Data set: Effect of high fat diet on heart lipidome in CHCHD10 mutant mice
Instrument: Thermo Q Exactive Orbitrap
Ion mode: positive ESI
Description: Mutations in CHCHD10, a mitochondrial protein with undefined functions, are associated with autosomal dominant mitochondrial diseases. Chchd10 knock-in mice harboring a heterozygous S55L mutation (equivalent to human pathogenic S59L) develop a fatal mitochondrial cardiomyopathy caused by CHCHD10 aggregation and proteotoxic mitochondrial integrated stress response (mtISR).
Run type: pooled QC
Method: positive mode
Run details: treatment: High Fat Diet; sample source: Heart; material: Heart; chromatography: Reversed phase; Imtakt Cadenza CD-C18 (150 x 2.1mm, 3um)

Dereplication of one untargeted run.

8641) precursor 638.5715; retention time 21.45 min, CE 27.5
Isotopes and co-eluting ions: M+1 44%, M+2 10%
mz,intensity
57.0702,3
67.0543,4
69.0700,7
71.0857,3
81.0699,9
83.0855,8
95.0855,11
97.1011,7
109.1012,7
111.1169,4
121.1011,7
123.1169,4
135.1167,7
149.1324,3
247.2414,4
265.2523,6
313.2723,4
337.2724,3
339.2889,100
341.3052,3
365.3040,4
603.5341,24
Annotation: Level 3: DG 18:1_18:1 | C39H72O5 | [M+NH4]+.
Fragment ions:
603.5341 = C39H71O4+
365.3040 = C23H41O3+
339.2889 = C21H39O3+
313.2723 = C19H37O3+
265.2523 = C18H33O+
135.1167 = C10H15+
121.1011 = C9H13+
109.1012 = C8H13+
97.1011 = C7H13+
95.0855 = C7H11+
83.0855 = C6H11+
81.0699 = C6H9+
69.0700 = C5H9+
67.0543 = C5H7+

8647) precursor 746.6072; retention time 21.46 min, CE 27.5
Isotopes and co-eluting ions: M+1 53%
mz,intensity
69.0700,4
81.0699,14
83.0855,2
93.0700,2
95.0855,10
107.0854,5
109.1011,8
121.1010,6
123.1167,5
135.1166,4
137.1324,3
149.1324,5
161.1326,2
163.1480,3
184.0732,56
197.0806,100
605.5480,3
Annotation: Level 3: PC O-34:1 | C42H84NO7P | [M+H]+.
Fragment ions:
197.0806 = C10H13O4+
149.1324 = C11H17+
123.1167 = C9H15+
121.1010 = C9H13+
109.1011 = C8H13+
107.0854 = C8H11+
95.0855 = C7H11+
81.0699 = C6H9+
69.0700 = C5H9+

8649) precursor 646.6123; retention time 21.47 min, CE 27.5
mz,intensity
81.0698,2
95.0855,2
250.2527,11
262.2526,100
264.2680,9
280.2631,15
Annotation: C42H80NO3+; most likely C42H79NO3 as [M+H]+. No structure assigned. Likely class: Fatty Acyls. Confidence 0.96.
Fragment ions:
280.2631 = C18H34NO+
264.2680 = C18H34N+
262.2526 = C18H32N+
250.2527 = C17H32N+

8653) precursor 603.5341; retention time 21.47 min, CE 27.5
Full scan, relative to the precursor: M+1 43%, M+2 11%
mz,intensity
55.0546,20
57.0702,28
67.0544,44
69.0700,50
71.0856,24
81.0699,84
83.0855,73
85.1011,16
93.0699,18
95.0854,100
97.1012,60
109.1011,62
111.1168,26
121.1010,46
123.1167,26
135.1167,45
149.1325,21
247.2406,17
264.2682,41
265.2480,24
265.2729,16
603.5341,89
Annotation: C39H71O4+; most likely C39H72O5 as [M+H-H2O]+. No structure assigned. Likely class: Glycerolipids. Confidence 0.94.
Fragment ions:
603.5341 = C39H71O4+ precursor
149.1325 = C11H17+
135.1167 = C10H15+
123.1167 = C9H15+
121.1010 = C9H13+
111.1168 = C8H15+
109.1011 = C8H13+
97.1012 = C7H13+
95.0854 = C7H11+
93.0699 = C7H9+
85.1011 = C6H13+
83.0855 = C6H11+
81.0699 = C6H9+
71.0856 = C5H11+
69.0700 = C5H9+
67.0544 = C5H7+
57.0702 = C4H9+
55.0546 = C4H7+

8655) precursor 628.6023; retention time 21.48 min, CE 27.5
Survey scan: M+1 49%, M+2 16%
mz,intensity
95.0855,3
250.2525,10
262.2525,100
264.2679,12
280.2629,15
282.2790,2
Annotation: Composition C42H78NO2+; not identified further. Confidence 1.00.
Fragment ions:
280.2629 = C18H34NO+
264.2679 = C18H34N+
262.2525 = C18H32N+
250.2525 = C17H32N+

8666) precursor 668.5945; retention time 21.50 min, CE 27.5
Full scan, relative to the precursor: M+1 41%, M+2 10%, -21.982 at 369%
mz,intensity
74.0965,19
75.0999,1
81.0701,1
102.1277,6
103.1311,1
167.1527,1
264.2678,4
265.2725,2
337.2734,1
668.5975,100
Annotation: Lipid Cer 42:3;O2 (C42H79NO3, [M+Na]+); chains and positions are not fixed. This ion alone may not settle the call. Confidence 0.91.
Fragment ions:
668.5975 = C42H79NNaO3+ precursor
337.2734 = C21H37O3+
264.2678 = C18H34N+
102.1277 = C6H16N+
81.0701 = C6H9+
74.0965 = C4H12N+

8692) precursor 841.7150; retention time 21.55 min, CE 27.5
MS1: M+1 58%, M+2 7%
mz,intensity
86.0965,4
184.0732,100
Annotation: Lipid SM 44:2;O2 (C49H97N2O6P, [M+H]+); chains and positions are not fixed. Confidence 0.96.

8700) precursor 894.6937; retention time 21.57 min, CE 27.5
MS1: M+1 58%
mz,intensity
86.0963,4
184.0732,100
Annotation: C52H97NO8P+; most likely C52H96NO8P as [M+H]+. No structure assigned. Confidence 0.98.
